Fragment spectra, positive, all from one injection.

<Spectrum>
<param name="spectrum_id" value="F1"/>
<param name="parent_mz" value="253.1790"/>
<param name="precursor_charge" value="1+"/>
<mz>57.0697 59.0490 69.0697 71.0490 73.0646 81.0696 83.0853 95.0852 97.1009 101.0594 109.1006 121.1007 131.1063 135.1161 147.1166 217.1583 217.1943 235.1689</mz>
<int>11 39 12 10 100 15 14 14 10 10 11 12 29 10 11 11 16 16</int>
<assignment>"C4H9+" "C3H7O+" "C5H9+" "C4H7O+" "C4H9O+" "C6H9+" "C6H11+" "C7H11+" "C7H13+" "C5H9O2+" "C8H13+" "C9H13+" "C7H15O2+" "C10H15+" "C11H15+" "C15H21O+" "" "C15H23O2+"</assignment>
</Spectrum>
Likely formula C15H24O3 ([M+H]+, ion C15H25O3+). Estimated probability 0.98. Retention 1180 s.

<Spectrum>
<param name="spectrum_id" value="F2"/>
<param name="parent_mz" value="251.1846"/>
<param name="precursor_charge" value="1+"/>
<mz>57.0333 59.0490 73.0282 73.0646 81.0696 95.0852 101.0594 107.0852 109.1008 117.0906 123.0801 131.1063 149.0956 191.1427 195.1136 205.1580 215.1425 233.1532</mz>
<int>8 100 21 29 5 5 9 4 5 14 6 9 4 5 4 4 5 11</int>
<assignment>"C3H5O+" "C3H7O+" "C3H5O2+" "C4H9O+" "C6H9+" "C7H11+" "C5H9O2+" "C8H11+" "C8H13+" "C6H13O2+" "C8H11O+" "C7H15O2+" "C10H13O+" "" "" "" "" ""</assignment>
</Spectrum>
Likely formula C12H26O5 ([M+H]+, ion C12H27O5+). Likely class: Organooxygen compounds. Estimated probability 1.00. Retention 1179 s.

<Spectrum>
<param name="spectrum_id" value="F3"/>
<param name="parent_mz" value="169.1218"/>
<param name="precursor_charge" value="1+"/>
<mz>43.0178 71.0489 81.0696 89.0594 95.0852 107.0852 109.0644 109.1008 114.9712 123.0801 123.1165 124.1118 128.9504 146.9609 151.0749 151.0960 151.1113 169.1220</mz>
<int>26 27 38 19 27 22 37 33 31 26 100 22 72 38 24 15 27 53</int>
<assignment>"C2H3O+" "C4H7O+" "C6H9+" "" "C7H11+" "C8H11+" "C7H9O+" "C8H13+" "" "C8H11O+" "C9H15+" "" "" "" "" "" "C10H15O+" "C10H17O2+ (precursor)"</assignment>
</Spectrum>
Likely formula C10H16O2 ([M+H]+, ion C10H17O2+). Estimated probability 1.00. Retention 1178 s.

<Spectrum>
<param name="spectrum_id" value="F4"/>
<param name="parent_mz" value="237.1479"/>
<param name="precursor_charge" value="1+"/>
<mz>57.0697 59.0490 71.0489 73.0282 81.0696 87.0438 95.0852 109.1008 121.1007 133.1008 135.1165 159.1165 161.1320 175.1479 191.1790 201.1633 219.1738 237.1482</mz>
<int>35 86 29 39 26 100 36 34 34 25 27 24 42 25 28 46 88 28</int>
<assignment>"C4H9+" "C3H7O+" "C4H7O+" "C3H5O2+" "C6H9+" "C4H7O2+" "C7H11+" "C8H13+" "C9H13+" "C10H13+" "C10H15+" "C12H15+" "C12H17+" "C13H19+" "" "" "" "C14H21O3+ (precursor)"</assignment>
</Spectrum>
Likely formula C14H20O3 ([M+H]+, ion C14H21O3+). Estimated probability 0.96. Retention 1178 s.

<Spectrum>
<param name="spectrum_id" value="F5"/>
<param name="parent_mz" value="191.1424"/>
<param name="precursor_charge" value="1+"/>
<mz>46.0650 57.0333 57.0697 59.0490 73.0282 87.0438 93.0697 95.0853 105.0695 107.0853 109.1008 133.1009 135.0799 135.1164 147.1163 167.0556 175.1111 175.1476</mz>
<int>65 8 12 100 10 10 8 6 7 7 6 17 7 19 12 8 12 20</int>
<assignment>"" "C3H5O+" "C4H9+" "C3H7O+" "" "" "C7H9+" "C7H11+" "C8H9+" "C8H11+" "C8H13+" "C10H13+" "C9H11O+" "C10H15+" "C11H15+" "" "C12H15O+" ""</assignment>
</Spectrum>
Composition C13H19O+; not identified further. Estimated probability 0.91. Retention 1182 s.

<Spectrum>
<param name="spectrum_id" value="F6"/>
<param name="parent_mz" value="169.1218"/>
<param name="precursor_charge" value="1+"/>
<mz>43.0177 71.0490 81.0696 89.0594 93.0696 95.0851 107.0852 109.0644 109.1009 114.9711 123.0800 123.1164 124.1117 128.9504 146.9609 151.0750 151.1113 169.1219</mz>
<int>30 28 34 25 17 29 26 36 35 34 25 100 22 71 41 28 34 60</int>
<assignment>"C2H3O+" "C4H7O+" "C6H9+" "" "C7H9+" "C7H11+" "C8H11+" "C7H9O+" "C8H13+" "" "C8H11O+" "C9H15+" "" "" "" "" "C10H15O+" "C10H17O2+ (precursor)"</assignment>
</Spectrum>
Likely formula C10H16O2 ([M+H]+, ion C10H17O2+). Estimated probability 0.99. Retention 1177 s.

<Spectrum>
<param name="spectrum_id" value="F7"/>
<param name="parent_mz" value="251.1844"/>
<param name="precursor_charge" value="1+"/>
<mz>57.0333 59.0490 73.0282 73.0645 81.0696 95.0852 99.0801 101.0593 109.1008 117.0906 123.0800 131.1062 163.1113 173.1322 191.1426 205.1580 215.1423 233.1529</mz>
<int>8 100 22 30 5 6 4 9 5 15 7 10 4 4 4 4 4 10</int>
<assignment>"C3H5O+" "C3H7O+" "C3H5O2+" "C4H9O+" "C6H9+" "C7H11+" "" "C5H9O2+" "C8H13+" "C6H13O2+" "C8H11O+" "C7H15O2+" "" "" "" "" "" ""</assignment>
</Spectrum>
Likely formula C12H26O5 ([M+H]+, ion C12H27O5+). Likely class: Organooxygen compounds. Estimated probability 1.00. Retention 1179 s.

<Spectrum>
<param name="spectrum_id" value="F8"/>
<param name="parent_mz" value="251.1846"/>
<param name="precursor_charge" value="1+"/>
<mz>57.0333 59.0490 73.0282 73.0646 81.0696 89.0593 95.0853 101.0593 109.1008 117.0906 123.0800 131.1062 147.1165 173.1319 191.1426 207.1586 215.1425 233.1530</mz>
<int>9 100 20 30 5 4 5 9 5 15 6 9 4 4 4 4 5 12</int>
<assignment>"C3H5O+" "C3H7O+" "C3H5O2+" "C4H9O+" "C6H9+" "C4H9O2+" "C7H11+" "C5H9O2+" "C8H13+" "C6H13O2+" "C8H11O+" "C7H15O2+" "" "" "" "" "" ""</assignment>
</Spectrum>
Likely formula C12H26O5 ([M+H]+, ion C12H27O5+). Likely class: Organooxygen compounds. Estimated probability 1.00. Retention 1181 s.

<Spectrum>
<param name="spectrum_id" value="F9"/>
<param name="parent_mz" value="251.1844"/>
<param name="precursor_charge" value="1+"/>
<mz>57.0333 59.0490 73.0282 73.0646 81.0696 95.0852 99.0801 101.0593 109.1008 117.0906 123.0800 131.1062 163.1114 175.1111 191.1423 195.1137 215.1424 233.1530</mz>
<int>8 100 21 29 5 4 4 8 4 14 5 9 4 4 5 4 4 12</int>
<assignment>"C3H5O+" "C3H7O+" "C3H5O2+" "C4H9O+" "C6H9+" "C7H11+" "" "C5H9O2+" "" "C6H13O2+" "C8H11O+" "C7H15O2+" "" "" "" "" "" ""</assignment>
</Spectrum>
Likely formula C12H26O5 ([M+H]+, ion C12H27O5+). Likely class: Organooxygen compounds. Estimated probability 1.00. Retention 1180 s.

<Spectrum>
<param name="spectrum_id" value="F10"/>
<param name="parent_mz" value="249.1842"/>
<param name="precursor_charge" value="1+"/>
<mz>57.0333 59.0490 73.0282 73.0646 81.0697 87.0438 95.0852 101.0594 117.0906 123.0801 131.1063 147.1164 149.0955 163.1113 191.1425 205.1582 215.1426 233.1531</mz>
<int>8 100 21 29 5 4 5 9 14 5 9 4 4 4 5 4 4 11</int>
<assignment>"C3H5O+" "C3H7O+" "C3H5O2+" "C4H9O+" "C6H9+" "" "C7H11+" "C5H9O2+" "C6H13O2+" "C8H11O+" "C7H15O2+" "" "" "" "C13H19O+" "C14H21O+" "C15H19O+" "C15H21O2+"</assignment>
</Spectrum>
Composition C16H25O2+; not identified further. Estimated probability 0.97. Retention 1178 s.

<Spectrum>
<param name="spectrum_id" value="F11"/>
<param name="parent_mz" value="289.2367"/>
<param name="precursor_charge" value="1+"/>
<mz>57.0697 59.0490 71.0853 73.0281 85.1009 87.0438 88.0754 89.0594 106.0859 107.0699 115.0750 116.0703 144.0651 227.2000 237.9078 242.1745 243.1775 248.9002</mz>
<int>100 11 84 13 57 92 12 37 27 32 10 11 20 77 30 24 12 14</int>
<assignment>"C4H9+" "C3H7O+" "C5H11+" "C3H5O2+" "C6H13+" "C4H7O2+" "" "" "" "C4H11O3+" "C6H11O2+" "" "" "C14H27O2+" "" "" "" ""</assignment>
</Spectrum>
Likely formula C16H32O4 ([M+H]+, ion C16H33O4+). Likely class: Fatty Acyls. Estimated probability 1.00. Retention 1179 s.

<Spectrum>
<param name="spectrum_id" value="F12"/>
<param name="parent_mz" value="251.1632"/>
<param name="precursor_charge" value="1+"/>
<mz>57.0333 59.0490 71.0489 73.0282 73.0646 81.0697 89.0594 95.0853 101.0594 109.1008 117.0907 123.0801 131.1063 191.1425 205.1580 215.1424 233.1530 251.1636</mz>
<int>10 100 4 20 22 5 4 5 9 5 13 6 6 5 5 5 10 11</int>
<assignment>"C3H5O+" "C3H7O+" "C4H7O+" "C3H5O2+" "C4H9O+" "C6H9+" "" "C7H11+" "C5H9O2+" "C8H13+" "C6H13O2+" "C8H11O+" "C7H15O2+" "C13H19O+" "C14H21O+" "C15H19O+" "C15H21O2+" "C15H23O3+ (precursor)"</assignment>
</Spectrum>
Composition C15H23O3+; not identified further. Estimated probability 1.00. Retention 1182 s.

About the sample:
Organism or sample type: Archangium primigenium
Mass spectrometer: Orbitrap Fusion
Sample: method: Orbitrap Fusion
Study: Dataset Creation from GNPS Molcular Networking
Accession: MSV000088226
